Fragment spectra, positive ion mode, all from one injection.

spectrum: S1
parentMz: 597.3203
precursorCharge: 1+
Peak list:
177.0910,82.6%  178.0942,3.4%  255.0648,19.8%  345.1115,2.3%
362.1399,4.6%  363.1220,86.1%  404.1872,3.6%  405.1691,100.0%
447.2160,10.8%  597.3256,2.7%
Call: Unknown. Elutes at 5.8 min.

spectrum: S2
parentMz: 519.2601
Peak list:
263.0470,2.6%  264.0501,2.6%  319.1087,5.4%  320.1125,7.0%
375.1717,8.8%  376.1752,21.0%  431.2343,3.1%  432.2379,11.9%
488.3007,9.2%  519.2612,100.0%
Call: Not annotated. Elutes at 6.3 min.

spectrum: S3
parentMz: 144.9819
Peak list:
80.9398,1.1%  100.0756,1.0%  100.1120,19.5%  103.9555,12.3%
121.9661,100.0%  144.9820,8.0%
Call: No annotation. Elutes at 6.3 min.

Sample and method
Species: Homo sapiens
Mass spectrometer: Q Exactive
This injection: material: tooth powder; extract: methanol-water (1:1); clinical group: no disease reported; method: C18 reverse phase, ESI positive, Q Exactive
Dataset: phase2 1000 teeth
Tags: Teeth, Stains
